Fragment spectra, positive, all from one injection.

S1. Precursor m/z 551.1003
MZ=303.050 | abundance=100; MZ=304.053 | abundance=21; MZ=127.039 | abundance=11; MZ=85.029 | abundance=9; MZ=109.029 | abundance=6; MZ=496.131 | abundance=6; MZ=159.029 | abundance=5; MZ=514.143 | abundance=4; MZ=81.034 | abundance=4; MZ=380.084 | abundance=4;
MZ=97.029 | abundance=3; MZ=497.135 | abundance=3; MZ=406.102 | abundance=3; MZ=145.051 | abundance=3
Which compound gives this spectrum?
Ion C24H23O15+, likely [M+H]+ of C24H22O15; structure open. (p = 0.93). Elutes at 2.7 min.
Assigned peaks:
- m/z 303.050 C15H11O7+
- m/z 159.029 C6H7O5+
- m/z 127.039 C6H7O3+
- m/z 109.029 C6H5O2+
- m/z 85.029 C4H5O2+
- m/z 81.034 C5H5O+

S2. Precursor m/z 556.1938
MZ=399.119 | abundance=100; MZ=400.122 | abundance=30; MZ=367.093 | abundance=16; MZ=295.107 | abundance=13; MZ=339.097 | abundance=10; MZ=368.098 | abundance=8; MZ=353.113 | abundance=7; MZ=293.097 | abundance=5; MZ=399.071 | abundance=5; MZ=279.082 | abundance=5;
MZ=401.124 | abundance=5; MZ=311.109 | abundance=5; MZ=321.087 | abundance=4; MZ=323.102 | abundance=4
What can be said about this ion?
Unassigned. Elutes at 2.7 min.

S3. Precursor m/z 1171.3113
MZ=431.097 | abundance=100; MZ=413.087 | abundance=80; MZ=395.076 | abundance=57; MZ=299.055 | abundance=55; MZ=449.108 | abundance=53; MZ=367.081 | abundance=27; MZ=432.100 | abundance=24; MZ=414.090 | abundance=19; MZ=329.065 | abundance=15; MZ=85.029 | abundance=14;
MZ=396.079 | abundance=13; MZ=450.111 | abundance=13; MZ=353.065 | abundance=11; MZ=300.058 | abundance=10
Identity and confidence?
The ion is C54H59O29+. Another ion of the same compound would help confirm this. (p = 0.93). Elutes at 2.8 min.
Assigned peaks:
- m/z 449.108 C21H21O11+
- m/z 431.097 C21H19O10+
- m/z 413.087 C21H17O9+
- m/z 395.076 C21H15O8+
- m/z 367.081 C20H15O7+
- m/z 353.065 C19H13O7+
- m/z 329.065 C17H13O7+
- m/z 299.055 C16H11O6+
- m/z 85.029 C4H5O2+

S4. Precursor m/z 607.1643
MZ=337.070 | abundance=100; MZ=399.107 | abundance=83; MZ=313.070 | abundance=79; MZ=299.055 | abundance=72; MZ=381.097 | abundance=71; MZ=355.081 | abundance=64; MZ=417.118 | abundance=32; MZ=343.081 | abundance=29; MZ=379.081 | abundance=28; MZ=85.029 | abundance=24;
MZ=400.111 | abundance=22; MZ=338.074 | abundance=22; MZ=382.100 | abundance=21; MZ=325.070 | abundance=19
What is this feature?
Ion C28H31O15+, likely [M+H]+ of C28H30O15; structure open. Likely class: Flavonoids. (p = 0.94). Elutes at 2.9 min.
Assigned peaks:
- m/z 417.118 C21H21O9+
- m/z 399.107 C21H19O8+
- m/z 381.097 C21H17O7+
- m/z 379.081 C21H15O7+
- m/z 355.081 C19H15O7+
- m/z 343.081 C18H15O7+
- m/z 337.070 C19H13O6+
- m/z 325.070 C18H13O6+
- m/z 313.070 C17H13O6+
- m/z 299.055 C16H11O6+
- m/z 85.029 C4H5O2+

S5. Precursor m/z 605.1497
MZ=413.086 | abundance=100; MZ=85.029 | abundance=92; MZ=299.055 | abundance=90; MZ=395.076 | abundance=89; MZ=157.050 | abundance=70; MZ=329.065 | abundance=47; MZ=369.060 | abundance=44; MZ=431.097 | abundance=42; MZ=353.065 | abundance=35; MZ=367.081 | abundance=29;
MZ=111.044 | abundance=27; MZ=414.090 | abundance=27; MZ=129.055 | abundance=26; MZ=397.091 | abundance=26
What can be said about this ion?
Ion C28H29O15+, likely [M+H]+ of C28H28O15; structure open. (p = 0.79). Elutes at 3.0 min.
Assigned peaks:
- m/z 431.097 C21H19O10+
- m/z 413.086 C21H17O9+
- m/z 397.091 C21H17O8+
- m/z 395.076 C21H15O8+
- m/z 369.060 C19H13O8+
- m/z 367.081 C20H15O7+
- m/z 353.065 C19H13O7+
- m/z 329.065 C17H13O7+
- m/z 299.055 C16H11O6+
- m/z 157.050 C7H9O4+
- m/z 129.055 C6H9O3+
- m/z 111.044 C6H7O2+
- m/z 85.029 C4H5O2+

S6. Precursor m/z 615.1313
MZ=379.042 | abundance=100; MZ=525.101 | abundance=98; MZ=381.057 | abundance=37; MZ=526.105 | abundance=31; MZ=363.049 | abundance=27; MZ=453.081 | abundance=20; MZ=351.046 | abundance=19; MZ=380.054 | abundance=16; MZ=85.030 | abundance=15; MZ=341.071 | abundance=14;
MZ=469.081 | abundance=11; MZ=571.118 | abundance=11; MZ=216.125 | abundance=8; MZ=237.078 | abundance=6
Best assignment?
The ion is C27H28NaO15+. Another ion of the same compound would help confirm this. (p = 0.92). Elutes at 3.0 min.
Assigned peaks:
- m/z 525.101 C24H22NaO12+ (C3H6O3 lost)
- m/z 453.081 C21H18NaO10+
- m/z 380.054 C20H12O8+•
- m/z 379.042 C18H12NaO8+
- m/z 363.049 C18H12NaO7+

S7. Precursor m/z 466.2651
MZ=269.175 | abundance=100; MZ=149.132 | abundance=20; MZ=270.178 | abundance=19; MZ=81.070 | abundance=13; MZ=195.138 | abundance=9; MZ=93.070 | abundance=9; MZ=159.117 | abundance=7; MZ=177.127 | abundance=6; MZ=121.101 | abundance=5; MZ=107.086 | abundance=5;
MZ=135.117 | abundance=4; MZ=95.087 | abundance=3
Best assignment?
Ion C21H40NO10+, likely [M+NH4]+ of C21H36O10; structure open. (p = 0.97). Elutes at 3.3 min.
Assigned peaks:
- m/z 269.175 C15H25O4+
- m/z 195.138 C12H19O2+
- m/z 177.127 C12H17O+
- m/z 159.117 C12H15+
- m/z 149.132 C11H17+
- m/z 121.101 C9H13+
- m/z 107.086 C8H11+
- m/z 93.070 C7H9+
- m/z 81.070 C6H9+

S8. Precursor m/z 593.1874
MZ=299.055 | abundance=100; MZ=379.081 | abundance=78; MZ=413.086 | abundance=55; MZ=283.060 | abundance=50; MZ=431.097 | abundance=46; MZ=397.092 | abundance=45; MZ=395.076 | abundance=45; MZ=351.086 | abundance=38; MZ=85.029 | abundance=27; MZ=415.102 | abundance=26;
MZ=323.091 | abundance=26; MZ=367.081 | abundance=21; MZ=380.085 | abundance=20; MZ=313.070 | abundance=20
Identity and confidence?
Ion C28H33O14+, likely [M+H]+ of C28H32O14; structure open. (p = 0.97). Elutes at 3.3 min.
Assigned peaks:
- m/z 431.097 C21H19O10+
- m/z 415.102 C21H19O9+
- m/z 413.086 C21H17O9+
- m/z 397.092 C21H17O8+
- m/z 367.081 C20H15O7+
- m/z 351.086 C20H15O6+
- m/z 323.091 C19H15O5+
- m/z 313.070 C17H13O6+
- m/z 299.055 C16H11O6+
- m/z 283.060 C16H11O5+
- m/z 85.029 C4H5O2+

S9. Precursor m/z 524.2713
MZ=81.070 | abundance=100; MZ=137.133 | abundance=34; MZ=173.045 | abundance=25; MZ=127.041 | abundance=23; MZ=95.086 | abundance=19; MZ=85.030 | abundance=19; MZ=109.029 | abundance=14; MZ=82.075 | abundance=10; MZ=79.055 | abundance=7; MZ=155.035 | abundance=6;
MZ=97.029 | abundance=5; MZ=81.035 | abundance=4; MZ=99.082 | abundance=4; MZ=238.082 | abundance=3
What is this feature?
Ion C23H42NO12+, likely [M+NH4]+ of C23H38O12; structure open. (p = 0.98). Elutes at 3.4 min.
Assigned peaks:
- m/z 173.045 C7H9O5+
- m/z 155.035 C7H7O4+
- m/z 137.133 C10H17+
- m/z 109.029 C6H5O2+
- m/z 97.029 C5H5O2+
- m/z 95.086 C7H11+
- m/z 81.070 C6H9+
- m/z 79.055 C6H7+

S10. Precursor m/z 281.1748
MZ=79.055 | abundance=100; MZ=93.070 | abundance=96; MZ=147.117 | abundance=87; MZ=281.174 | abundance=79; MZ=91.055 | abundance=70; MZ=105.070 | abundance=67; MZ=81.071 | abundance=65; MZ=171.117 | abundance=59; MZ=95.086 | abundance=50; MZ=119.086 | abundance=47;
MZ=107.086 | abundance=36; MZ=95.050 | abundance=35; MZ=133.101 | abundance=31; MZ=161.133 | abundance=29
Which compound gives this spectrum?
The ion is C16H25O4+. (p = 1.00). Elutes at 3.4 min.
Assigned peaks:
- m/z 281.174 C16H25O4+ precursor
- m/z 171.117 C13H15+
- m/z 161.133 C12H17+
- m/z 147.117 C11H15+
- m/z 133.101 C10H13+
- m/z 119.086 C9H11+
- m/z 107.086 C8H11+
- m/z 105.070 C8H9+
- m/z 95.086 C7H11+
- m/z 95.050 C6H7O+
- m/z 93.070 C7H9+
- m/z 91.055 C7H7+
- m/z 81.071 C6H9+
- m/z 79.055 C6H7+

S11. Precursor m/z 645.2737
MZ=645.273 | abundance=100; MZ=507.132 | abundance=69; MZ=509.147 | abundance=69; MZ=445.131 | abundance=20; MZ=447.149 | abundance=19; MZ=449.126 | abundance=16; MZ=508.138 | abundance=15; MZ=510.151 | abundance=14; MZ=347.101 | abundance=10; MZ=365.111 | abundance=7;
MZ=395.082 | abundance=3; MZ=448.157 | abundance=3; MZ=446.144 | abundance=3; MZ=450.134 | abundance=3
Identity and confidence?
Ion C28H46NaO15+, likely [M+Na]+ of C28H46O15; structure open. Likely class: Saccharolipids. (p = 0.93). Elutes at 3.5 min.
Assigned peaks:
- m/z 645.273 C28H46NaO15+ precursor
- m/z 509.147 C18H30NaO15+
- m/z 507.132 C18H28NaO15+
- m/z 449.126 C16H26NaO13+
- m/z 445.131 C17H26NaO12+

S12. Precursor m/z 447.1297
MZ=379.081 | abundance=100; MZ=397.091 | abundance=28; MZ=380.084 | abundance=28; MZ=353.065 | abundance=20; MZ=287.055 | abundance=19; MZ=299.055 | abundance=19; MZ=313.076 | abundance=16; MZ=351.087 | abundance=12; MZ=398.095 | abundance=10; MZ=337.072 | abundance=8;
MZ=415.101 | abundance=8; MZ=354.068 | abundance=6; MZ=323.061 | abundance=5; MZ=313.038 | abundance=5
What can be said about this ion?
Ion C22H23O10+, likely [M+H]+ of C22H22O10; structure open. (p = 0.93). Elutes at 3.5 min.
Assigned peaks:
- m/z 397.091 C21H17O8+ (CH6O2 lost)
- m/z 379.081 C21H15O7+ (CH8O3 lost)
- m/z 353.065 C19H13O7+ (C3H10O3 lost)
- m/z 351.087 C20H15O6+ (C2H8O4 lost)
- m/z 337.072 C19H13O6+
- m/z 299.055 C16H11O6+
- m/z 287.055 C15H11O6+

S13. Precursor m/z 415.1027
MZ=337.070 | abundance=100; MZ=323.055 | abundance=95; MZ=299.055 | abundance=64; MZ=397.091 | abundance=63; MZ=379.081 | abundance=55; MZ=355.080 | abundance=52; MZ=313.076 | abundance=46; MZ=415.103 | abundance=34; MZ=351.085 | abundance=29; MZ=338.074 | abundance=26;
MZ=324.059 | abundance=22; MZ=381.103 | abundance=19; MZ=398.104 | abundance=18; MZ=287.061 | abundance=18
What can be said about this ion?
The ion is C21H19O9+. May be an in-source fragment. (p = 1.00). Elutes at 3.6 min.
Assigned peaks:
- m/z 415.103 C21H19O9+ precursor
- m/z 397.091 C21H17O8+ (H2O lost)
- m/z 379.081 C21H15O7+ (2 H2O lost)
- m/z 355.080 C19H15O7+ (C2H4O2 lost)
- m/z 337.070 C19H13O6+ (C2H6O3 lost)
- m/z 323.055 C18H11O6+ (C3H8O3 lost)
- m/z 299.055 C16H11O6+

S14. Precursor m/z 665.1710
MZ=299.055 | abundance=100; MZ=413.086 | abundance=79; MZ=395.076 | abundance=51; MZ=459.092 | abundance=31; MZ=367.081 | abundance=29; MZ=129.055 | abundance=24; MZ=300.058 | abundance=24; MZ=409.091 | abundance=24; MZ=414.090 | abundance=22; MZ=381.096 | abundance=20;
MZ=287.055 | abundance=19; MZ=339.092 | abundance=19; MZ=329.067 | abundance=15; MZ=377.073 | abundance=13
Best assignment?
Ion C30H33O17+, likely [M+H]+ of C30H32O17; structure open. (p = 0.94). Elutes at 3.7 min.
Assigned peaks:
- m/z 459.092 C22H19O11+
- m/z 413.086 C21H17O9+
- m/z 409.091 C22H17O8+
- m/z 395.076 C21H15O8+
- m/z 381.096 C21H17O7+
- m/z 377.073 C14H17O12+
- m/z 367.081 C20H15O7+
- m/z 339.092 C12H19O11+
- m/z 329.067 C17H13O7+
- m/z 299.055 C16H11O6+
- m/z 287.055 C15H11O6+
- m/z 129.055 C6H9O3+

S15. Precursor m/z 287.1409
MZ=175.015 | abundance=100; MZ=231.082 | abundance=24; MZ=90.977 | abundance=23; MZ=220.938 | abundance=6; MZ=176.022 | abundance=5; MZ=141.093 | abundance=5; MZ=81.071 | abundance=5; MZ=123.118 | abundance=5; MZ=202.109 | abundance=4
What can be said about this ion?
The ion is C14H24O4P+. Another ion of the same compound would help confirm this. (p = 0.92). Elutes at 4.0 min.
Assigned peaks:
- m/z 175.015 C6H8O4P+

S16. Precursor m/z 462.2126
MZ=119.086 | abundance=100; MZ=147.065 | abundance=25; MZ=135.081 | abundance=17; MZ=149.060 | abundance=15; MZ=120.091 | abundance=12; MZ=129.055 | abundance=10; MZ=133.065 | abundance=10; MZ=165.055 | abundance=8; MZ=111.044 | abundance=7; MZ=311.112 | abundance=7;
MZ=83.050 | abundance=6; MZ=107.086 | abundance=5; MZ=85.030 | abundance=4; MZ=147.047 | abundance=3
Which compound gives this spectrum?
Ion C24H32NO8+, likely [M+NH4]+ of C24H28O8; structure open. (p = 0.97). Elutes at 4.1 min.
Assigned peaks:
- m/z 311.112 C15H19O7+
- m/z 165.055 C9H9O3+
- m/z 149.060 C9H9O2+
- m/z 147.065 C6H11O4+
- m/z 135.081 C9H11O+
- m/z 133.065 C9H9O+
- m/z 129.055 C6H9O3+
- m/z 119.086 C9H11+
- m/z 111.044 C6H7O2+
- m/z 107.086 C8H11+
- m/z 83.050 C5H7O+

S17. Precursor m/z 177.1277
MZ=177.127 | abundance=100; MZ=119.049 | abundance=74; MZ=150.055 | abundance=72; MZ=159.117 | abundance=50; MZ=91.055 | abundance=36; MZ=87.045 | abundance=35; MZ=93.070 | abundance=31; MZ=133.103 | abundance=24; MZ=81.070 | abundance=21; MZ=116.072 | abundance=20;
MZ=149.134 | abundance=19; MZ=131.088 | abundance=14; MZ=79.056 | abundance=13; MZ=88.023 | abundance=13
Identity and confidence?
The ion is C12H17O+. (p = 0.99). Elutes at 4.2 min.
Assigned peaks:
- m/z 177.127 C12H17O+ precursor
- m/z 159.117 C12H15+ (H2O lost)
- m/z 119.049 C8H7O+ (C4H10 lost)
- m/z 93.070 C7H9+ (C5H8O lost)
- m/z 91.055 C7H7+ (C5H10O lost)
- m/z 81.070 C6H9+ (C6H8O lost)

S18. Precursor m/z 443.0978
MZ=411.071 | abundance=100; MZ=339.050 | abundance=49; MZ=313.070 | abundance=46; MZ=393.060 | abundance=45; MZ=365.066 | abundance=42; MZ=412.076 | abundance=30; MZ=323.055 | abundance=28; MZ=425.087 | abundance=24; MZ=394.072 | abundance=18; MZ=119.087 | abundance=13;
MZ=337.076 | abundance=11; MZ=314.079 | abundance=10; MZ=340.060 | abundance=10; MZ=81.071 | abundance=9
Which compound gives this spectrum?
Ion C22H19O10+, likely [M+H]+ of C22H18O10; structure open. (p = 0.93). Elutes at 4.2 min.
Assigned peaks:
- m/z 425.087 C22H17O9+ (H2O lost)
- m/z 411.071 C21H15O9+ (CH4O lost)
- m/z 393.060 C21H13O8+ (CH6O2 lost)
- m/z 365.066 C20H13O7+ (C2H6O3 lost)
- m/z 339.050 C18H11O7+
- m/z 323.055 C18H11O6+
- m/z 314.079 C17H14O6+•
- m/z 313.070 C17H13O6+

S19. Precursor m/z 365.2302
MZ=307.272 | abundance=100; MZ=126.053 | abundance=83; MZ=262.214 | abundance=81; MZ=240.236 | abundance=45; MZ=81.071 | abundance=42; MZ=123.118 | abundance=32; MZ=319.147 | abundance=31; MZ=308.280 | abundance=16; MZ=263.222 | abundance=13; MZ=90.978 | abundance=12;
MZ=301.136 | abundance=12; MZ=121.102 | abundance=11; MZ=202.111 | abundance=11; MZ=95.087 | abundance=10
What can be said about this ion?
Unassigned. Elutes at 4.3 min.

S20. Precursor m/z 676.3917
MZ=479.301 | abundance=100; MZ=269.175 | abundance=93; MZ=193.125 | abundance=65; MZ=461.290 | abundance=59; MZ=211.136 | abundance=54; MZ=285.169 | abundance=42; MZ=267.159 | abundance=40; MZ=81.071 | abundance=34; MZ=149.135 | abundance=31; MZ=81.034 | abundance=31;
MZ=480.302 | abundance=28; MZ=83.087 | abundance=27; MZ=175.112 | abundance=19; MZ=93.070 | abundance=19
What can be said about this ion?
The ion is C33H58NO13+. (p = 0.97). Elutes at 4.3 min.
Assigned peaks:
- m/z 479.301 C27H43O7+
- m/z 285.169 C15H25O5+
- m/z 269.175 C15H25O4+
- m/z 267.159 C15H23O4+
- m/z 211.136 C15H17N+•
- m/z 175.112 C12H15O+
- m/z 93.070 C7H9+
- m/z 81.071 C6H9+
- m/z 81.034 C5H5O+

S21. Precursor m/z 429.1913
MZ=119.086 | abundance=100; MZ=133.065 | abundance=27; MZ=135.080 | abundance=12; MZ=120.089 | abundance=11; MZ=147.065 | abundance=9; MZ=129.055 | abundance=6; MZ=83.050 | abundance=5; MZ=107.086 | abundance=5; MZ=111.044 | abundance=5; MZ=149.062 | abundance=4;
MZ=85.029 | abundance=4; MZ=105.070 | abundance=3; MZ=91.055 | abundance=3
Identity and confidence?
The ion is C24H29O7+. (p = 0.94). Elutes at 4.4 min.
Assigned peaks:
- m/z 147.065 C6H11O4+
- m/z 135.080 C9H11O+
- m/z 133.065 C9H9O+
- m/z 129.055 C6H9O3+
- m/z 119.086 C9H11+
- m/z 111.044 C6H7O2+
- m/z 107.086 C8H11+
- m/z 83.050 C5H7O+

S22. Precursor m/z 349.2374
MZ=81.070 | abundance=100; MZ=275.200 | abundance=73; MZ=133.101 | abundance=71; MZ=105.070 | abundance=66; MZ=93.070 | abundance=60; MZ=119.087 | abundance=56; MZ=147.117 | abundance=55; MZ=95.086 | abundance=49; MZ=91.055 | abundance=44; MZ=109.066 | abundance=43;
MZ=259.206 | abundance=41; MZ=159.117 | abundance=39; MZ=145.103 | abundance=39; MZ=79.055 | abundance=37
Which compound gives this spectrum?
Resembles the [M+H-2H2O]+ spectrum of FA 18:2;O3 (m/z 293.2111); the precursor differs by +C3H4O. That gives C21H33O4+. Treat the relationship as a lead only. Elutes at 4.4 min.
Assigned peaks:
- m/z 275.200 C18H27O2+ (C3H6O2 lost)
- m/z 159.117 C12H15+
- m/z 147.117 C11H15+
- m/z 133.101 C10H13+
- m/z 105.070 C8H9+
- m/z 95.086 C7H11+
- m/z 93.070 C7H9+
- m/z 91.055 C7H7+
- m/z 81.070 C6H9+
- m/z 79.055 C6H7+

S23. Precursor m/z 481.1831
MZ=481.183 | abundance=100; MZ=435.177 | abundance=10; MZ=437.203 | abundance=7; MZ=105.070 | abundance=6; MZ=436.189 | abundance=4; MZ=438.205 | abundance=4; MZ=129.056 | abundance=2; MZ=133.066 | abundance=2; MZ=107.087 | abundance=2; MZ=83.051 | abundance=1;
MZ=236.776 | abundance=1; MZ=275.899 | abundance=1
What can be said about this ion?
The ion is C25H30NaO8+. Another ion of the same compound would help confirm this. (p = 0.90). Elutes at 4.5 min.
Assigned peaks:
- m/z 481.183 C25H30NaO8+ precursor
- m/z 436.189 C24H29NaO6+•
- m/z 435.177 C24H28NaO6+ (CH2O2 lost)
- m/z 129.056 C6H9O3+
- m/z 105.070 C8H9+

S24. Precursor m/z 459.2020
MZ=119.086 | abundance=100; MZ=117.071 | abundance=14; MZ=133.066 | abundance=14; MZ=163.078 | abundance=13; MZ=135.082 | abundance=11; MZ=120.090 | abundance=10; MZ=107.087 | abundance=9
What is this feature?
The ion is C25H31O8+. (p = 0.92). Elutes at 4.6 min.
Assigned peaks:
- m/z 119.086 C9H11+

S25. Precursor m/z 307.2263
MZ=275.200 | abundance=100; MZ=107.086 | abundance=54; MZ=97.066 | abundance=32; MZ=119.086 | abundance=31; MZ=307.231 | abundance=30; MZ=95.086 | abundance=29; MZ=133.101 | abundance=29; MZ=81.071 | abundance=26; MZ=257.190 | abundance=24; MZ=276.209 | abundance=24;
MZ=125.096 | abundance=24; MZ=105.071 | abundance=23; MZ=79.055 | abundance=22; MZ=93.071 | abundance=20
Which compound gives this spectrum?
The ion is C19H31O3+. (p = 1.00). Elutes at 4.8 min.
Possible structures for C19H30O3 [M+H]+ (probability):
- CCC=CCC1=C(CCCCCCCC(=O)OC)CCC1=O (in silico), p=0.07
- CCCC=CC1=C(CCCCCCCC(=O)OC)C(=O)CC1, p=0.04
- not listed, p=0.89
Assigned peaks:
- m/z 307.231 C19H31O3+ precursor
- m/z 276.209 C18H28O2+•
- m/z 275.200 C18H27O2+ (CH4O lost)
- m/z 257.190 C18H25O+ (CH6O2 lost)
- m/z 133.101 C10H13+
- m/z 125.096 C8H13O+
- m/z 119.086 C9H11+
- m/z 107.086 C8H11+
- m/z 105.071 C8H9+
- m/z 95.086 C7H11+
- m/z 79.055 C6H7+

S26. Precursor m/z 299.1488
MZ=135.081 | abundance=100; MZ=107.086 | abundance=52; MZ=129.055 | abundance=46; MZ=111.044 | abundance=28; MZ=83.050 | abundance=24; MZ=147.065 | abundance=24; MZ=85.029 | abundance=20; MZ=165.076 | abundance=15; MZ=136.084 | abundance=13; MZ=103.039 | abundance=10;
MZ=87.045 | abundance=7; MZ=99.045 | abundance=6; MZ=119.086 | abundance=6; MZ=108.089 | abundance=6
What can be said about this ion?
Ion C15H23O6+, likely [M+H]+ of C15H22O6; structure open. (p = 0.97). Elutes at 4.9 min.
Possible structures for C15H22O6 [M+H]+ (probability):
- Cc1ccc(C2OCC(O)C(C(O)C(O)CO)O2)cc1C, p=0.12
- Cc1ccc(C2OC(CO)C(O)C(C(O)CO)O2)cc1C, p=0.08
- Cc1ccc(C2OCC(O)C(C(O)C(O)CO)O2)c(C)c1, p=0.06
- not listed, p=0.74
Assigned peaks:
- m/z 165.076 C6H13O5+
- m/z 147.065 C6H11O4+
- m/z 135.081 C9H11O+
- m/z 129.055 C6H9O3+
- m/z 119.086 C9H11+
- m/z 111.044 C6H7O2+
- m/z 107.086 C8H11+
- m/z 103.039 C4H7O3+
- m/z 99.045 C5H7O2+
- m/z 87.045 C4H7O2+
- m/z 85.029 C4H5O2+
- m/z 83.050 C5H7O+

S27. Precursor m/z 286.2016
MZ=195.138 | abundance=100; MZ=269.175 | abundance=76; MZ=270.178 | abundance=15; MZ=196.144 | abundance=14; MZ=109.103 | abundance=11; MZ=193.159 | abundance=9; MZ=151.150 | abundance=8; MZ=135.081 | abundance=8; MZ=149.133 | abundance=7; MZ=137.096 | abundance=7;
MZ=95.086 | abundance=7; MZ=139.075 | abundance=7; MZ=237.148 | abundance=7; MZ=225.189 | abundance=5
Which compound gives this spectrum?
Ion C15H28NO4+, likely [M+NH4]+ of C15H24O4; structure open. (p = 0.96). Elutes at 5.0 min.
Assigned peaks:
- m/z 269.175 C15H25O4+ (NH3 lost)
- m/z 237.148 C14H21O3+ (CH7NO lost)
- m/z 195.138 C12H19O2+ (C3H9NO2 lost)
- m/z 193.159 C13H21O+ (C2H7NO3 lost)
- m/z 149.133 C11H17+
- m/z 139.075 C8H11O2+
- m/z 137.096 C9H13O+
- m/z 135.081 C9H11O+
- m/z 95.086 C7H11+

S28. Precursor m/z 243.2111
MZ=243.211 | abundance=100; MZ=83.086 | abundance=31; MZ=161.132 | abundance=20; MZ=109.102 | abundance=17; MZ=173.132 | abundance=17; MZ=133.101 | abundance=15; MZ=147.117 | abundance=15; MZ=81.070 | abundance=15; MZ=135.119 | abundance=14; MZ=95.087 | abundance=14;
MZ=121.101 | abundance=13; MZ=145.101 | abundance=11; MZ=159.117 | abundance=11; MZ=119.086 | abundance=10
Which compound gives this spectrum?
The ion is C18H27+. (p = 1.00). Elutes at 5.1 min.
Possible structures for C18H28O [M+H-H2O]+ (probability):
- CCC=CCC=CCC=CC=CC(O)CC=CCC (in silico), p=0.04
- CCC=CCC=CC=CC(O)CC=CCC=CCC (in silico), p=0.03
- CCC=CCC=CCC=CCC=CC=CC(O)CC (in silico), p=0.03
- not listed, p=0.90
Assigned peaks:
- m/z 243.211 C18H27+ precursor
- m/z 173.132 C13H17+ (C5H10 lost)
- m/z 161.132 C12H17+ (C6H10 lost)
- m/z 159.117 C12H15+ (C6H12 lost)
- m/z 147.117 C11H15+ (C7H12 lost)
- m/z 145.101 C11H13+ (C7H14 lost)
- m/z 133.101 C10H13+
- m/z 121.101 C9H13+
- m/z 119.086 C9H11+
- m/z 109.102 C8H13+
- m/z 83.086 C6H11+
- m/z 81.070 C6H9+

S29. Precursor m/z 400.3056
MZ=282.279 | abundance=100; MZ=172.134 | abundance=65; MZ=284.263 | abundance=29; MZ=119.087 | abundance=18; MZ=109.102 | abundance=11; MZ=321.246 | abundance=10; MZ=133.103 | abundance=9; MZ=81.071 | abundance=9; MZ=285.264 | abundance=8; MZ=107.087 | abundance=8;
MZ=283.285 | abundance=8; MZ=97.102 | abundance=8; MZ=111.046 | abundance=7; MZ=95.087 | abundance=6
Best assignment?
The ion is C22H42NO5+. (p = 0.97). Elutes at 5.1 min.
Assigned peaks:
- m/z 282.279 C18H36NO+
- m/z 172.134 C9H18NO2+
- m/z 109.102 C8H13+
- m/z 107.087 C8H11+
- m/z 97.102 C7H13+
- m/z 95.087 C7H11+
- m/z 81.071 C6H9+

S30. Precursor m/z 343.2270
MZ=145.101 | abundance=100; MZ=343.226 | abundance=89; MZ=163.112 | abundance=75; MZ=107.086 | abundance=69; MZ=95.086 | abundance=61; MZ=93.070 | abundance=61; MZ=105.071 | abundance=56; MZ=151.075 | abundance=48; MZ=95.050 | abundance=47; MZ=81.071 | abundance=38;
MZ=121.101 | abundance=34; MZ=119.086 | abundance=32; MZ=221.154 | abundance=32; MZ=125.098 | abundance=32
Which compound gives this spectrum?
The ion is C22H31O3+. (p = 1.00). Elutes at 5.1 min.
Assigned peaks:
- m/z 343.226 C22H31O3+ precursor
- m/z 221.154 C14H21O2+
- m/z 163.112 C11H15O+
- m/z 151.075 C9H11O2+
- m/z 145.101 C11H13+
- m/z 121.101 C9H13+
- m/z 119.086 C9H11+
- m/z 107.086 C8H11+
- m/z 95.086 C7H11+
- m/z 95.050 C6H7O+
- m/z 93.070 C7H9+
- m/z 81.071 C6H9+

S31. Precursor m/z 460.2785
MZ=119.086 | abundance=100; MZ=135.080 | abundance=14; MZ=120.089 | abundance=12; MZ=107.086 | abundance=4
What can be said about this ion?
Unknown. Elutes at 5.1 min.

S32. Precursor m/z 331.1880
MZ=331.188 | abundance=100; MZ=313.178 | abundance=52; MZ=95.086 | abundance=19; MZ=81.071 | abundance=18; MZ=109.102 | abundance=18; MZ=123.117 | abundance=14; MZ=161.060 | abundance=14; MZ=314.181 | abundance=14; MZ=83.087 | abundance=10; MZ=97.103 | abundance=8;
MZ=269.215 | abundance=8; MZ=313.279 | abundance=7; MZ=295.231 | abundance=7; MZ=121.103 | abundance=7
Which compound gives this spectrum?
Ion C18H28NaO4+, likely [M+Na]+ of C18H28O4; structure open. (p = 0.96). Elutes at 5.2 min.
Assigned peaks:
- m/z 331.188 C18H28NaO4+ precursor
- m/z 313.178 C18H26NaO3+ (H2O lost)
- m/z 161.060 C10H9O2+
- m/z 123.117 C9H15+
- m/z 109.102 C8H13+
- m/z 95.086 C7H11+
- m/z 81.071 C6H9+

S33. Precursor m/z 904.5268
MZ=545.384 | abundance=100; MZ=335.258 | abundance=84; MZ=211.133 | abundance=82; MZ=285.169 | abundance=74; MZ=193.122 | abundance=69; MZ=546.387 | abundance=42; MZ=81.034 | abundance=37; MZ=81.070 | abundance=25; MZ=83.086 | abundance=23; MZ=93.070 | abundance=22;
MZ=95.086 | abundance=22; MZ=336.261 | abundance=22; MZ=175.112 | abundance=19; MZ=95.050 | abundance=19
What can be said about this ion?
Ion C45H78NO17+, likely [M+NH4]+ of C45H74O17; structure open. (p = 0.95). Elutes at 5.2 min.
Assigned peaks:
- m/z 545.384 C33H53O6+
- m/z 335.258 C21H35O3+
- m/z 285.169 C15H25O5+
- m/z 211.133 C12H19O3+
- m/z 193.122 C12H17O2+
- m/z 175.112 C12H15O+
- m/z 95.086 C7H11+
- m/z 95.050 C6H7O+
- m/z 93.070 C7H9+
- m/z 83.086 C6H11+
- m/z 81.070 C6H9+
- m/z 81.034 C5H5O+

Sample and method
Sample origin: Zea mays
Instrument: Q-Exactive
Method: Q-Exactive LC-MS/MS
Health: healthy
Project: 3D-Maize I
